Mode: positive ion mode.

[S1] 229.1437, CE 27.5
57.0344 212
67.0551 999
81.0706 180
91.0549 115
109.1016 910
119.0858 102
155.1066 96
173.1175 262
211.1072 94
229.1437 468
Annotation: C12H21O4+; most likely C12H20O4 as [M+H]+. No structure assigned. Estimated probability 0.93.
Peak assignments: 229.1437 = precursor | 173.1175 = C9H17O3+ loss of C3H4O | 155.1066 = C9H15O2+ loss of C3H6O2 | 119.0858 = C9H11+ | 109.1016 = C8H13+ | 91.0549 = C7H7+ | 81.0706 = C6H9+ | 67.0551 = C5H7+ | 57.0344 = C3H5O+

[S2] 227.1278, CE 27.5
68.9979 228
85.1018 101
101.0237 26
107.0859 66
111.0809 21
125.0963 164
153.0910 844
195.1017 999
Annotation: C12H19O4+; most likely C12H18O4 as [M+H]+. No structure assigned. Estimated probability 0.99.
Peak assignments: 195.1017 = C11H15O3+ loss of CH4O | 153.0910 = C9H13O2+ loss of C3H6O2 | 125.0963 = C8H13O+ | 107.0859 = C8H11+ | 85.1018 = C6H13+ | 68.9979 = C3HO2+

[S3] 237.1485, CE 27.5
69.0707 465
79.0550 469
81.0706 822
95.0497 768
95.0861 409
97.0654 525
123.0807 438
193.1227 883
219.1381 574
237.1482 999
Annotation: The ion is C14H21O3+. Estimated probability 1.00.
Peak assignments: 237.1482 = precursor | 219.1381 = C14H19O2+ loss of H2O | 193.1227 = C12H17O2+ loss of C2H4O | 123.0807 = C8H11O+ | 97.0654 = C6H9O+ | 95.0861 = C7H11+ | 95.0497 = C6H7O+ | 81.0706 = C6H9+ | 79.0550 = C6H7+ | 69.0707 = C5H9+

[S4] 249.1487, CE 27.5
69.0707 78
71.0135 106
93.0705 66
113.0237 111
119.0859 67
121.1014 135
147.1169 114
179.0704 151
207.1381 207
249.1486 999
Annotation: The ion is C15H21O3+. Estimated probability 1.00.
Peak assignments: 249.1486 = precursor | 207.1381 = C13H19O2+ loss of C2H2O | 179.0704 = C10H11O3+ loss of C5H10 | 147.1169 = C11H15+ | 121.1014 = C9H13+ | 119.0859 = C9H11+ | 113.0237 = C5H5O3+ | 93.0705 = C7H9+ | 71.0135 = C3H3O2+ | 69.0707 = C5H9+

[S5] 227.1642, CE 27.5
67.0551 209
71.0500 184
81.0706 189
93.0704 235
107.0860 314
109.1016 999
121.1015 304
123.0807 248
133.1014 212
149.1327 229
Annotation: The ion is C13H23O3+. Estimated probability 1.00.
Peak assignments: 149.1327 = C11H17+ loss of C2H6O3 | 133.1014 = C10H13+ loss of C3H10O3 | 123.0807 = C8H11O+ | 121.1015 = C9H13+ | 109.1016 = C8H13+ | 107.0860 = C8H11+ | 93.0704 = C7H9+ | 81.0706 = C6H9+ | 71.0500 = C4H7O+ | 67.0551 = C5H7+

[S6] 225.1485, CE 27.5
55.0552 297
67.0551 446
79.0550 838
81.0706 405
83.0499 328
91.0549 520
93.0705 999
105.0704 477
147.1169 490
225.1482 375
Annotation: The ion is C13H21O3+. Estimated probability 0.99.
Peak assignments: 225.1482 = precursor | 147.1169 = C11H15+ loss of C2H6O3 | 105.0704 = C8H9+ | 93.0705 = C7H9+ | 91.0549 = C7H7+ | 83.0499 = C5H7O+ | 81.0706 = C6H9+ | 79.0550 = C6H7+ | 67.0551 = C5H7+ | 55.0552 = C4H7+

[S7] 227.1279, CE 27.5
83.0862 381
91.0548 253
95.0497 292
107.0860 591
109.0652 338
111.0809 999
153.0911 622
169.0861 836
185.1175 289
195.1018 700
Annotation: C12H19O4+; most likely C12H18O4 as [M+H]+. No structure assigned. Class: Keto acids and derivatives. Estimated probability 0.95.
Peak assignments: 195.1018 = C11H15O3+ loss of CH4O | 185.1175 = C10H17O3+ loss of C2H2O | 169.0861 = C9H13O3+ loss of C3H6O | 153.0911 = C9H13O2+ loss of C3H6O2 | 111.0809 = C7H11O+ | 109.0652 = C7H9O+ | 107.0860 = C8H11+ | 95.0497 = C6H7O+ | 91.0548 = C7H7+ | 83.0862 = C6H11+

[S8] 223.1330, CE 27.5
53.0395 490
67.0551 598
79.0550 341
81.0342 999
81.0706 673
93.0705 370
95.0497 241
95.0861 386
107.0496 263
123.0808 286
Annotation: The ion is C13H19O3+. Estimated probability 1.00.
Peak assignments: 123.0808 = C8H11O+ | 107.0496 = C7H7O+ | 95.0861 = C7H11+ | 95.0497 = C6H7O+ | 93.0705 = C7H9+ | 81.0706 = C6H9+ | 81.0342 = C5H5O+ | 79.0550 = C6H7+ | 67.0551 = C5H7+ | 53.0395 = C4H5+

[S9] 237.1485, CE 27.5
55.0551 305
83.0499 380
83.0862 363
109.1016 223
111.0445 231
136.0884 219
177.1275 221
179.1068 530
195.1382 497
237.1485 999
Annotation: The ion is C14H21O3+. Estimated probability 1.00.
Peak assignments: 237.1485 = precursor | 195.1382 = C12H19O2+ loss of C2H2O | 179.1068 = C11H15O2+ loss of C3H6O | 177.1275 = C12H17O+ loss of C2H4O2 | 136.0884 = C9H12O+• | 111.0445 = C6H7O2+ | 109.1016 = C8H13+ | 83.0862 = C6H11+ | 83.0499 = C5H7O+ | 55.0551 = C4H7+

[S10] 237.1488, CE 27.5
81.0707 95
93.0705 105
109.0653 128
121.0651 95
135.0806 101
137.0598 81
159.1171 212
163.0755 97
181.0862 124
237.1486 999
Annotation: C14H21O3+; most likely C14H20O3 as [M+H]+. No structure assigned. Estimated probability 0.88.
Peak assignments: 237.1486 = precursor | 181.0862 = C10H13O3+ loss of C4H8 | 163.0755 = C10H11O2+ loss of C4H10O | 159.1171 = C12H15+ loss of C2H6O3 | 137.0598 = C8H9O2+ | 135.0806 = C9H11O+ | 121.0651 = C8H9O+ | 109.0653 = C7H9O+ | 93.0705 = C7H9+ | 81.0707 = C6H9+

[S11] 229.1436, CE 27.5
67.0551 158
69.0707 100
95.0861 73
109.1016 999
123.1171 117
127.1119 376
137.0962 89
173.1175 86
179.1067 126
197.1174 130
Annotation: C12H21O4+; most likely C12H20O4 as [M+H]+. No structure assigned. Estimated probability 0.99.
Peak assignments: 197.1174 = C11H17O3+ loss of CH4O | 179.1067 = C11H15O2+ loss of CH6O2 | 173.1175 = C9H17O3+ loss of C3H4O | 137.0962 = C9H13O+ loss of C3H8O3 | 127.1119 = C8H15O+ | 123.1171 = C9H15+ | 109.1016 = C8H13+ | 95.0861 = C7H11+ | 69.0707 = C5H9+ | 67.0551 = C5H7+

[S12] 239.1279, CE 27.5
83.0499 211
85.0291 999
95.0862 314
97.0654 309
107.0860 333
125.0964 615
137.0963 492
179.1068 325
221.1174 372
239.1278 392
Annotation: C13H19O4+; most likely C13H18O4 as [M+H]+. No structure assigned. Estimated probability 0.95.
Peak assignments: 239.1278 = precursor | 221.1174 = C13H17O3+ loss of H2O | 179.1068 = C11H15O2+ loss of C2H4O2 | 137.0963 = C9H13O+ | 125.0964 = C8H13O+ | 107.0860 = C8H11+ | 97.0654 = C6H9O+ | 95.0862 = C7H11+ | 85.0291 = C4H5O2+ | 83.0499 = C5H7O+

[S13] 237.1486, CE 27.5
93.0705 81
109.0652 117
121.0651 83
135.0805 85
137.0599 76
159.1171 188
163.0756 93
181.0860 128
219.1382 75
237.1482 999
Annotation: C14H21O3+; most likely C14H20O3 as [M+H]+. No structure assigned. Estimated probability 0.88.
Peak assignments: 237.1482 = precursor | 219.1382 = C14H19O2+ loss of H2O | 181.0860 = C10H13O3+ loss of C4H8 | 163.0756 = C10H11O2+ loss of C4H10O | 159.1171 = C12H15+ loss of C2H6O3 | 137.0599 = C8H9O2+ | 135.0805 = C9H11O+ | 121.0651 = C8H9O+ | 109.0652 = C7H9O+ | 93.0705 = C7H9+

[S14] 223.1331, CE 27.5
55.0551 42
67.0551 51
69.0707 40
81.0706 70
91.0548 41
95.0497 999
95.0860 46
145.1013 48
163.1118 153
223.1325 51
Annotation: The ion is C13H19O3+. Estimated probability 0.99.
Peak assignments: 223.1325 = precursor | 163.1118 = C11H15O+ loss of C2H4O2 | 145.1013 = C11H13+ loss of C2H6O3 | 95.0860 = C7H11+ | 95.0497 = C6H7O+ | 91.0548 = C7H7+ | 81.0706 = C6H9+ | 69.0707 = C5H9+ | 67.0551 = C5H7+ | 55.0551 = C4H7+

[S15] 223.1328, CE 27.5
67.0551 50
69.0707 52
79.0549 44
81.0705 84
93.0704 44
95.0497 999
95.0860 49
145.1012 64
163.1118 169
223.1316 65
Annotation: The ion is C13H19O3+. Estimated probability 0.99.
Peak assignments: 223.1316 = precursor | 163.1118 = C11H15O+ loss of C2H4O2 | 145.1012 = C11H13+ loss of C2H6O3 | 95.0860 = C7H11+ | 95.0497 = C6H7O+ | 93.0704 = C7H9+ | 81.0705 = C6H9+ | 79.0549 = C6H7+ | 69.0707 = C5H9+ | 67.0551 = C5H7+

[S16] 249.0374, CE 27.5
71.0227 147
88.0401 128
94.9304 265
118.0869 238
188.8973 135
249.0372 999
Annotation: Not annotated.

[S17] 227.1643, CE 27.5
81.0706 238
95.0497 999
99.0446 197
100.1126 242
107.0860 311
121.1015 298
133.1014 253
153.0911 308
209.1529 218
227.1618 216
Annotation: C13H23O3+; most likely C13H22O3 as [M+H]+. No structure assigned. Estimated probability 0.92.
Peak assignments: 153.0911 = C9H13O2+ loss of C4H10O | 133.1014 = C10H13+ loss of C3H10O3 | 121.1015 = C9H13+ | 107.0860 = C8H11+ | 99.0446 = C5H7O2+ | 95.0497 = C6H7O+ | 81.0706 = C6H9+

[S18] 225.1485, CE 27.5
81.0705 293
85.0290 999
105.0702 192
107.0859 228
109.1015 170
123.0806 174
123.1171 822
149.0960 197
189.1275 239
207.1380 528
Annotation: C13H21O3+; most likely C13H20O3 as [M+H]+. No structure assigned. Estimated probability 0.94.
Peak assignments: 207.1380 = C13H19O2+ loss of H2O | 189.1275 = C13H17O+ loss of 2 H2O | 149.0960 = C10H13O+ loss of C3H8O2 | 123.1171 = C9H15+ | 123.0806 = C8H11O+ | 109.1015 = C8H13+ | 107.0859 = C8H11+ | 105.0702 = C8H9+ | 85.0290 = C4H5O2+ | 81.0705 = C6H9+

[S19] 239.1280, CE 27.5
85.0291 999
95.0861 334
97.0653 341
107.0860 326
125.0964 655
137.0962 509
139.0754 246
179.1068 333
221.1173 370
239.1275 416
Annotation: C13H19O4+; most likely C13H18O4 as [M+H]+. No structure assigned. Estimated probability 0.95.
Peak assignments: 239.1275 = precursor | 221.1173 = C13H17O3+ loss of H2O | 179.1068 = C11H15O2+ loss of C2H4O2 | 139.0754 = C8H11O2+ | 137.0962 = C9H13O+ | 125.0964 = C8H13O+ | 107.0860 = C8H11+ | 97.0653 = C6H9O+ | 95.0861 = C7H11+ | 85.0291 = C4H5O2+

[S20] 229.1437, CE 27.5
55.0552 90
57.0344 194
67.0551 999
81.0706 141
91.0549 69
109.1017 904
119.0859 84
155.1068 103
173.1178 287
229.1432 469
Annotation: C12H21O4+; most likely C12H20O4 as [M+H]+. No structure assigned. Estimated probability 0.95.
Peak assignments: 229.1432 = precursor | 173.1178 = C9H17O3+ loss of C3H4O | 155.1068 = C9H15O2+ loss of C3H6O2 | 119.0859 = C9H11+ | 109.1017 = C8H13+ | 91.0549 = C7H7+ | 81.0706 = C6H9+ | 67.0551 = C5H7+ | 57.0344 = C3H5O+ | 55.0552 = C4H7+

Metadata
Species named by the depositors: Begonia cucullata
Mass spectrometer: Q Exactive
Title: Reference metabolome of Begonia cucullata, several tissues, redundant spectra removed
